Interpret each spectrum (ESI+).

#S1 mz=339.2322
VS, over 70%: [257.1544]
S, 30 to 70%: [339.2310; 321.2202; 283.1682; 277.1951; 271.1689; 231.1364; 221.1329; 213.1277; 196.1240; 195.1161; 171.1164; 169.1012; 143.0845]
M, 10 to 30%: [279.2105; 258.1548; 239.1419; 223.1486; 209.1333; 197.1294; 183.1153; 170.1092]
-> Ion formula probably C23H31O2+. It comes off at 4.5 min.
Peak assignments: 143.0845 = C11H11+ | 169.1012 = C13H13+ | 170.1092 = C13H14+• | 171.1164 = C13H15+ | 195.1161 = C15H15+ | 196.1240 = C15H16+• | 209.1333 = C16H17+ | 213.1277 = C15H17O+ | 221.1329 = C17H17+ | 223.1486 = C17H19+ | 239.1419 = C17H19O+ | 257.1544 = C17H21O2+ | 271.1689 = C18H23O2+ | 277.1951 = C21H25+ | 279.2105 = C21H27+ | 283.1682 = C19H23O2+ | 321.2202 = C23H29O+ | 339.2310 = C23H31O2+ precursor

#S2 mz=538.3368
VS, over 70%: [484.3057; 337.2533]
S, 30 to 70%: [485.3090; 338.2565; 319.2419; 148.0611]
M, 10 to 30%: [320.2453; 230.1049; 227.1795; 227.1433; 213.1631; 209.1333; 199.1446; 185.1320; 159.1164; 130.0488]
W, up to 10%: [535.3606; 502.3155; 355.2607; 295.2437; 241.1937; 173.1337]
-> [M+H]+, C29H47NO8, CC(CCC(=O)NC(CCC(=O)O)C(=O)O)C1CCC2C3C(O)CC4CC(O)CCC4(C)C3CC(O)C12C, Glu-CA [level 2]. It comes off at 4.7 min.
Peak assignments: 130.0488 = C5H8NO3+ | 148.0611 = C5H10NO4+ (piece *NC(CCC(=O)O)C(=O)O) | 159.1164 = C12H15+ | 185.1320 = C14H17+ | 209.1333 = C16H17+ | 213.1631 = C16H21+ | 227.1433 = C16H19O+ | 227.1795 = C17H23+ | 484.3057 = C29H42NO5+ | 502.3155 = C29H44NO6+

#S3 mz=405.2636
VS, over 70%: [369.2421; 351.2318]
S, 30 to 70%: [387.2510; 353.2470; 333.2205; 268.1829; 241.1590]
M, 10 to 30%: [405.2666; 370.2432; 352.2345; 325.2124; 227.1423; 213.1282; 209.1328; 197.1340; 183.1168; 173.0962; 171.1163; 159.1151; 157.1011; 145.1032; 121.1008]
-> Ion C24H37O5+, likely [M+H]+ of C24H36O5; structure open. It comes off at 4.7 min.
Peak assignments: 121.1008 = C9H13+ | 157.1011 = C12H13+ | 171.1163 = C13H15+ | 173.0962 = C12H13O+ | 183.1168 = C14H15+ | 209.1328 = C16H17+ | 213.1282 = C15H17O+ | 227.1423 = C16H19O+ | 241.1590 = C17H21O+ | 268.1829 = C19H24O+• | 333.2205 = C24H29O+ | 351.2318 = C24H31O2+ | 369.2421 = C24H33O3+ | 387.2510 = C24H35O4+ | 405.2666 = C24H37O5+ precursor
Candidates for C24H36O5 [M+H]+, with the chance of each: 0.15 12alpha-hydroxy-3,7-diketocholanic acid, CC(CCC(=O)O)C1CCC2C3C(=O)CC4CC(=O)CCC4(C)C3CC(O)C12C | 0.09 3alpha,12alpha-Dihydroxy-6-oxo-5beta-chol-7-en-24-oic Acid, CC(CCC(=O)O)C1CCC2C3=CC(=O)C4CC(O)CCC4(C)C3CC(O)C21C | 0.04 6,7-diketolithocholic acid, CC(CCC(=O)O)C1CCC2C3C(=O)C(=O)C4CC(O)CCC4(C)C3CCC12C | 0.04 3alpha-Hydroxy-1,7-dioxo-5beta-cholan-24-oic Acid, CC(CCC(=O)O)C1CCC2C3C(=O)CC4CC(O)CC(=O)C4(C)C3CCC12C | 0.03 2beta,3beta-Dihydroxy-6-oxo-5alpha-chol-7-en-24-oic acid, CC(CCC(=O)O)C1CCC2C3=CC(=O)C4CC(O)C(O)CC4(C)C3CCC21C | 0.65 not listed

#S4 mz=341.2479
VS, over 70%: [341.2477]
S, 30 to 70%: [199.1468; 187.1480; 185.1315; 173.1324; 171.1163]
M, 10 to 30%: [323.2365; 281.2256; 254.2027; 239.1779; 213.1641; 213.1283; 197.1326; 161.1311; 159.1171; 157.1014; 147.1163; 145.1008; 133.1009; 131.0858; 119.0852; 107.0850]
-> Ion C23H33O2+, likely [M+H-2H2O]+ of C23H36O4; structure open. Class: Steroids and steroid derivatives. It comes off at 4.9 min.
Peak assignments: 107.0850 = C8H11+ | 119.0852 = C9H11+ | 131.0858 = C10H11+ | 133.1009 = C10H13+ | 145.1008 = C11H13+ | 147.1163 = C11H15+ | 157.1014 = C12H13+ | 159.1171 = C12H15+ | 171.1163 = C13H15+ | 173.1324 = C13H17+ | 185.1315 = C14H17+ | 187.1480 = C14H19+ | 197.1326 = C15H17+ | 213.1641 = C16H21+ | 254.2027 = C19H26+• | 281.2256 = C21H29+ | 323.2365 = C23H31O+ | 341.2477 = C23H33O2+ precursor
Candidates for C23H36O4 [M+H-2H2O]+, with the chance of each: 0.08 CC(CC(=O)O)C1CCC2C3C=CC4CC(O)CCC4(C)C3CC(O)C12C | 0.03 CC(CC(=O)O)C1C=CC2C3C(O)CC4CC(O)CCC4(C)C3CCC12C (in silico) | 0.89 not listed

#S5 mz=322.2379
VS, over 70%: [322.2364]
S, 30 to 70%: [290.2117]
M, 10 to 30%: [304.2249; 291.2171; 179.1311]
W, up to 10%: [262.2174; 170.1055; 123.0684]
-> Ion C19H32NO3+, likely [M+H]+ of C19H31NO3; structure open. It comes off at 4.9 min.
Peak assignments: 179.1311 = C11H17NO+• | 262.2174 = C17H28NO+ | 290.2117 = C18H28NO2+ | 322.2364 = C19H32NO3+ precursor
Candidates for C19H31NO3 [M+H]+, with the chance of each: 0.27 methyl 12-(5-hydroxy-6-methyl-2-pyridinyl)dodecanoate, COC(=O)CCCCCCCCCCCc1ccc(O)c(C)n1 | 0.73 not listed

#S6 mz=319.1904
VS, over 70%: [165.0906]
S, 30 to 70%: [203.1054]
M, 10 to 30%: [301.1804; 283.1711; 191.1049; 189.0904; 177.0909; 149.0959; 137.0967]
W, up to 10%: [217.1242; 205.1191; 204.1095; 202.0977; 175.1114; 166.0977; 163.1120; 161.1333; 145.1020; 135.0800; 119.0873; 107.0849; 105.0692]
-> Ion C19H27O4+, likely [M+H]+ of C19H26O4; structure open. It comes off at 5.2 min.
Peak assignments: 105.0692 = C8H9+ | 107.0849 = C8H11+ | 135.0800 = C9H11O+ | 137.0967 = C9H13O+ | 145.1020 = C11H13+ | 149.0959 = C10H13O+ | 161.1333 = C12H17+ | 163.1120 = C11H15O+ | 165.0906 = C10H13O2+ | 175.1114 = C12H15O+ | 177.0909 = C11H13O2+ | 189.0904 = C12H13O2+ | 301.1804 = C19H25O3+

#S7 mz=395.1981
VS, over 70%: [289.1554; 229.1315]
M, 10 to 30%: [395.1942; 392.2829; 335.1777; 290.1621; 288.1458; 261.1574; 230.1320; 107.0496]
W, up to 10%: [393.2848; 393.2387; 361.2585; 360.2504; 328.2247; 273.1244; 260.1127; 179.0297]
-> Ion C23H27N2O4+, likely [M+H]+ of C23H26N2O4; structure open. It comes off at 5.3 min.
Peak assignments: 107.0496 = C7H7O+ | 273.1244 = C15H17N2O3+ | 288.1458 = C16H20N2O3+• | 289.1554 = C16H21N2O3+ | 290.1621 = C16H22N2O3+• | 395.1942 = C23H27N2O4+ precursor

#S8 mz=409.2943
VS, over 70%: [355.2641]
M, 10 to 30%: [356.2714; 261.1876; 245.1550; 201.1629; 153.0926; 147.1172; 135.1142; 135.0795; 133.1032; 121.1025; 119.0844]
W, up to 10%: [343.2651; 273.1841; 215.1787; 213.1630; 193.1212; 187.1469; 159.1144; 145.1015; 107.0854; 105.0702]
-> Ion formula C24H41O5+; adduct and structure open. Class: Steroids and steroid derivatives. It comes off at 5.4 min.
Peak assignments: 105.0702 = C8H9+ | 107.0854 = C8H11+ | 135.0795 = C9H11O+ | 145.1015 = C11H13+ | 147.1172 = C11H15+ | 193.1212 = C12H17O2+ | 201.1629 = C15H21+ | 213.1630 = C16H21+ | 215.1787 = C16H23+ | 355.2641 = C24H35O2+ | 356.2714 = C24H36O2+•
Candidates for C24H40O5 [M+H]+, with the chance of each: 0.28 Muricholic acid, CC(CCC(=O)O)C1CCC2C3C(O)C(O)C4CC(O)CCC4(C)C3CCC12C | 0.05 cholic acid, CC(CCC(=O)O)C1CCC2C3C(O)CC4CC(O)CCC4(C)C3CC(O)C12C | 0.05 1beta,3alpha,7alpha-Trihydroxy-5beta-cholan-24-oic Acid, CC(CCC(=O)O)C1CCC2C3C(O)CC4CC(O)CC(O)C4(C)C3CCC12C | 0.03 1,3,12-Trihydroxycholan-24-oic acid, CC(CCC(=O)O)C1CCC2C3CCC4CC(O)CC(O)C4(C)C3CC(O)C12C | 0.59 not listed

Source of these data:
Organism: Mus musculus
Acquired on: impact
Preparation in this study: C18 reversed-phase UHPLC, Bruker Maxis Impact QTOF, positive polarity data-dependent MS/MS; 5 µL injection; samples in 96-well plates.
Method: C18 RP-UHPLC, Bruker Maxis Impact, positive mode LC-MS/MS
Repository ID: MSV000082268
